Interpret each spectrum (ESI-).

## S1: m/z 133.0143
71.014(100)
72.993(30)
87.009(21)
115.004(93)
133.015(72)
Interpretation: Ion formula C4H5O5-; adduct and structure open.
Assigned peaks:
  133.015: C4H5O5- (precursor)
  115.004: C4H3O4- (loss of H2O)
  87.009: C3H3O3- (loss of CH2O2)
  72.993: C2HO3- (loss of C2H4O2)
  71.014: C3H3O2- (loss of CH2O3)

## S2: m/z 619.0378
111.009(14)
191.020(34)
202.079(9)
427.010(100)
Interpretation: Not annotated.

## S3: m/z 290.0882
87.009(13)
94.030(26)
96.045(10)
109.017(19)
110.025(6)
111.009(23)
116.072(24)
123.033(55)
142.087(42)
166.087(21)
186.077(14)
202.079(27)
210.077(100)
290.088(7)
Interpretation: Ion formula C11H16NO8-; adduct and structure open. Likely class: Carboxylic acids and derivatives.
Assigned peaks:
  290.088: C11H16NO8- (precursor)
  210.077: C10H12NO4- (loss of CH4O4)
  186.077: C8H12NO4-
  166.087: C9H12NO2-
  142.087: C7H12NO2-
  123.033: C6H5NO2-•
  116.072: C5H10NO2-
  111.009: C5H3O3-
  110.025: C5H4NO2-
  109.017: C5H3NO2-•
  96.045: C5H6NO-
  94.030: C5H4NO-
  87.009: C3H3O3-

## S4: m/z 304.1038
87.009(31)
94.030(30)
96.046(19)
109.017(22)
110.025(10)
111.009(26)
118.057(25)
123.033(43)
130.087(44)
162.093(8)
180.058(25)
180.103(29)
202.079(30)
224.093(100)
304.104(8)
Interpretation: Likely formula C12H19NO8 ([M-H]-, ion C12H18NO8-). Likely class: Carboxylic acids and derivatives.
Assigned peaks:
  304.104: C12H18NO8- (precursor)
  224.093: C11H14NO4- (loss of CH4O4)
  180.103: C10H14NO2-
  162.093: C10H12NO-
  130.087: C6H12NO2-
  123.033: C6H5NO2-•
  111.009: C5H3O3-
  110.025: C5H4NO2-
  109.017: C5H3NO2-•
  96.046: C5H6NO-
  94.030: C5H4NO-
  87.009: C3H3O3-
Possible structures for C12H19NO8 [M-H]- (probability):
  CC(C)CC(NC(=O)C(O)(CC(=O)O)CC(=O)O)C(=O)O (in silico) (7%)
  CCC(C)C(NC(=O)C(O)(CC(=O)O)CC(=O)O)C(=O)O (in silico) (5%)
  CCC(C)C(NC(=O)CC(O)(CC(=O)O)C(=O)O)C(=O)O (in silico) (4%)
  something else (84%)

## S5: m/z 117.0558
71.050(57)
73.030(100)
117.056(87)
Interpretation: Ion formula C5H9O3-; adduct and structure open.
Assigned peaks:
  117.056: C5H9O3- (precursor)
  73.030: C3H5O2- (loss of C2H4O)
  71.050: C4H7O- (loss of CH2O2)

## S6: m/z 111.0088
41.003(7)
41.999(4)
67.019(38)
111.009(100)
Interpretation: Likely formula C5H4O3 ([M-H]-, ion C5H3O3-).
Assigned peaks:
  111.009: C5H3O3- (precursor)
  67.019: C4H3O- (loss of CO2)
  41.003: C2HO- (loss of C3H2O2)
Possible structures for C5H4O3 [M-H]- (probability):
  2-Furoic acid, O=C(O)c1ccco1 (7%)
  4-hydroxycyclopent-4-ene-1,3-dione, O=C1C=C(O)C(=O)C1 (7%)
  3-Furoic acid, O=C(O)c1ccoc1 (7%)
  4-hydroxy-5-methylidenefuran-2-one, C=C1OC(=O)C=C1O (4%)
  O=c1ccoc(O)c1 (in silico) (4%)
  something else (71%)

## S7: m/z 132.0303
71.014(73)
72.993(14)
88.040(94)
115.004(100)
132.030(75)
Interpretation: [M-H]- of C4H7NO4: Aspartic acid, NC(CC(=O)O)C(=O)O. Likely class: Carboxylic acids and derivatives.
Assigned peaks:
  132.030: C4H6NO4- (precursor)
  115.004: C4H3O4- (loss of NH3)
  88.040: C3H6NO2- (loss of CO2)
  72.993: C2HO3- (loss of C2H5NO)
  71.014: C3H3O2- (loss of CH3NO2)
Possible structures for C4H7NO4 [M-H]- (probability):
  Aspartic acid, NC(CC(=O)O)C(=O)O (95%)
  something else (5%)

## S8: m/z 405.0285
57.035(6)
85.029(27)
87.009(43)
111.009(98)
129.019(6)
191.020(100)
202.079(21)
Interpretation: Level 4: C18H13O9S-.
Assigned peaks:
  191.020: C6H7O7-
  129.019: C5H5O4-
  111.009: C5H3O3-
  87.009: C3H3O3-
  85.029: C4H5O2-
  57.035: C3H5O-

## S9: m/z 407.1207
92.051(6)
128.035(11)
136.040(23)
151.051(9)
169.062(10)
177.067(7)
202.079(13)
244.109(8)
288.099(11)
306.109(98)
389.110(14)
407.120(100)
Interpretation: Likely formula C17H20N4O8 ([M-H]-, ion C17H19N4O8-). Likely class: Carboxylic acids and derivatives.
Assigned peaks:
  407.120: C17H19N4O8- (precursor)
  389.110: C17H17N4O7- (loss of H2O)
  306.109: C14H16N3O5-
  288.099: C14H14N3O4-
  244.109: C13H14N3O2-
  177.067: C9H9N2O2-
  169.062: C7H9N2O3-
  151.051: C7H7N2O2-
  136.040: C7H6NO2-
  128.035: C5H6NO3-
  92.051: C6H6N-
Possible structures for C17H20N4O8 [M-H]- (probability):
  CC(=NNc1ccccc1C(=O)NC(CCC(=O)O)C(=O)O)C(=O)NCC(=O)O (in silico) (11%)
  something else (89%)

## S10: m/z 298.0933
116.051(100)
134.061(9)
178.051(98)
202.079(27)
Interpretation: Ion formula C13H16NO7-; adduct and structure open.
Assigned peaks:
  178.051: C9H8NO3-
  134.061: C8H8NO-
  116.051: C8H6N-
Possible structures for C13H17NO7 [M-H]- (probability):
  N-(4-carboxyphenyl)hexopyranosylamine, O=C(O)c1ccc(NC2OC(CO)C(O)C(O)C2O)cc1 (8%)
  O=C(O)c1ccccc1NC1OC(CO)C(O)C(O)C1O (4%)
  something else (88%)

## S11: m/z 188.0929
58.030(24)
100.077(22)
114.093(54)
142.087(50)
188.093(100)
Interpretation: Ion formula C8H14NO4-; adduct and structure open.
Assigned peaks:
  188.093: C8H14NO4- (precursor)
  142.087: C7H12NO2- (loss of CH2O2)
  114.093: C6H12NO- (loss of C2H2O3)
  100.077: C5H10NO- (loss of C3H4O3)
  58.030: C2H4NO-

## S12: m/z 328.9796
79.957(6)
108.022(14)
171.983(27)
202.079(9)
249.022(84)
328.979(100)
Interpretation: Likely formula C12H10O7S2 ([M-H]-, ion C12H9O7S2-).
Assigned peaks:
  328.979: C12H9O7S2- (precursor)
  249.022: C12H9O4S- (loss of SO3)
  171.983: C6H4O4S-•
  108.022: C6H4O2-•
Possible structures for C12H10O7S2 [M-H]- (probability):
  4-(4-sulfophenoxy)benzenesulfonic acid, O=S(=O)(O)c1ccc(Oc2ccc(S(=O)(=O)O)cc2)cc1 (46%)
  something else (54%)

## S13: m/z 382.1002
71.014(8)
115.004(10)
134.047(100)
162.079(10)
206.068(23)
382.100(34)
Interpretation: Putatively S-N6-succinyladenosine (C14H17N5O8, [M-H]-): O=C(O)CC(Nc1ncnc2c1ncn2C1OC(CO)C(O)C1O)C(=O)O. Compound class: Nucleosides, nucleotides, and analogues > Purine nucleosides. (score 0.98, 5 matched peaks).
Assigned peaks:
  382.100: C14H16N5O8- (precursor)
  206.068: C8H8N5O2-
  162.079: C7H8N5-
  134.047: C5H4N5- deprotonated adenine
  115.004: C4H3O4- from *C(CC(=O)O)C(=O)O
  71.014: C3H3O2-

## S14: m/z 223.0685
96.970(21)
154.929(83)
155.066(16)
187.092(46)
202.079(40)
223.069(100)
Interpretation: Unknown.

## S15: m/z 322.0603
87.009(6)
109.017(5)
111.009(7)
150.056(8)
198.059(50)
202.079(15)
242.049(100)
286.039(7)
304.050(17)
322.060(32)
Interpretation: Likely formula C11H17NO8S ([M-H]-, ion C11H16NO8S-). Likely class: Carboxylic acids and derivatives.
Assigned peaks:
  322.060: C11H16NO8S- (precursor)
  304.050: C11H14NO7S- (loss of H2O)
  286.039: C11H12NO6S- (loss of 2 H2O)
  242.049: C10H12NO4S- (loss of CH4O4)
  198.059: C9H12NO2S-
  150.056: C8H8NO2-
  111.009: C5H3O3-
  87.009: C3H3O3-
Possible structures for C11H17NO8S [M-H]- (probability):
  CSCCC(NC(=O)C(O)(CC(=O)O)CC(=O)O)C(=O)O (36%)
  CSCCC(NC(=O)CC(O)(CC(=O)O)C(=O)O)C(=O)O (17%)
  something else (47%)

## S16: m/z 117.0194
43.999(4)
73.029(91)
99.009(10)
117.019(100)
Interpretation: Likely formula C4H6O4 ([M-H]-, ion C4H5O4-).
Assigned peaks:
  117.019: C4H5O4- (precursor)
  99.009: C4H3O3- (loss of H2O)
  73.029: C3H5O2- (loss of CO2)
Possible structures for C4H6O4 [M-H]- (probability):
  Succinic acid, O=C(O)CCC(=O)O (22%)
  CC(O)C(=O)C(=O)O (4%)
  Methylmalonic acid, CC(C(=O)O)C(=O)O (4%)
  something else (70%)

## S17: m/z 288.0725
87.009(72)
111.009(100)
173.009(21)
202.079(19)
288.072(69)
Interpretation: Likely formula C11H15NO8 ([M-H]-, ion C11H14NO8-). Likely class: Carboxylic acids and derivatives.
Assigned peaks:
  288.072: C11H14NO8- (precursor)
  173.009: C6H5O6-
  111.009: C5H3O3-
  87.009: C3H3O3-
Possible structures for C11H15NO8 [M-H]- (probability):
  O=C(O)CC(O)(CC(=O)N1CCCC1C(=O)O)C(=O)O (in silico) (5%)
  O=C(O)CC(O)(CC(=O)OC(=O)C1CCCN1)C(=O)O (in silico) (4%)
  C=CC(=O)NCCOC(=O)CC(O)(CC(=O)O)C(=O)O (in silico) (3%)
  something else (88%)

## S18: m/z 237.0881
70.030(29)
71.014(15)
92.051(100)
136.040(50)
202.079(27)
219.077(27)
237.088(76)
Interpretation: Likely formula C11H14N2O4 ([M-H]-, ion C11H13N2O4-). Likely class: Carboxylic acids and derivatives.
Assigned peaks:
  237.088: C11H13N2O4- (precursor)
  219.077: C11H11N2O3- (loss of H2O)
  136.040: C7H6NO2-
  92.051: C6H6N-
  71.014: C3H3O2-
  70.030: C3H4NO-

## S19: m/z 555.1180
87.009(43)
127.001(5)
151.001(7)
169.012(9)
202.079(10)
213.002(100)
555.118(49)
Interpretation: Likely formula C18H30O18 ([M+Na-2H]-, ion C18H28NaO18-). This ion alone may not settle the call.
Assigned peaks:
  555.118: C18H28NaO18- (precursor)
  213.002: C6H6NaO7-
  169.012: C5H6NaO5-
  151.001: C5H4NaO4-
  127.001: C3H4NaO4-
  87.009: C3H3O3-

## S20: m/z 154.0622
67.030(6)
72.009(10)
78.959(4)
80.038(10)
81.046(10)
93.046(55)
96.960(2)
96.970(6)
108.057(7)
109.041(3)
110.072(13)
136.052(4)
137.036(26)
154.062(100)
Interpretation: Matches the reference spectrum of histidine. Formula C6H9N3O2, ion [M-H]-, structure NC(Cc1cnc[nH]1)C(=O)O. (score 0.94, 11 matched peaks).
Assigned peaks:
  154.062: C6H8N3O2- (precursor)
  137.036: C6H5N2O2- (loss of NH3)
  136.052: C6H6N3O- (loss of H2O)
  110.072: C5H8N3- (loss of CO2)
  109.041: C5H5N2O- (loss of CH3NO)
  108.057: C5H6N3- (loss of CH2O2)
  93.046: C5H5N2- (loss of CH3NO2)
  81.046: C4H5N2- from *Cc1cnc[nH]1
  80.038: C4H4N2-•
  72.009: C2H2NO2- (loss of C4H6N2)
  67.030: C3H3N2- (loss of C3H5NO2)

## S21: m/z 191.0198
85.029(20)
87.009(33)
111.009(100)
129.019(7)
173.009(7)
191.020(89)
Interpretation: Citric acid, C6H8O7, [M-H]-, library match (level 2). SMILES O=C(O)CC(O)(CC(=O)O)C(=O)O. (Carboxylic acids and derivatives).
Assigned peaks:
  191.020: C6H7O7- (precursor)
  173.009: C6H5O6- (loss of H2O)
  129.019: C5H5O4- (loss of CH2O3)
  111.009: C5H3O3- (loss of CH4O4)
  87.009: C3H3O3-
  85.029: C4H5O2-

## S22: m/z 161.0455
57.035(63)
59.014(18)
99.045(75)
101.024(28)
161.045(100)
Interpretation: Ion formula C6H9O5-; adduct and structure open. Likely class: Fatty Acyls.
Assigned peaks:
  161.045: C6H9O5- (precursor)
  101.024: C4H5O3- (loss of C2H4O2)
  99.045: C5H7O2- (loss of CH2O3)
  59.014: C2H3O2-
  57.035: C3H5O-
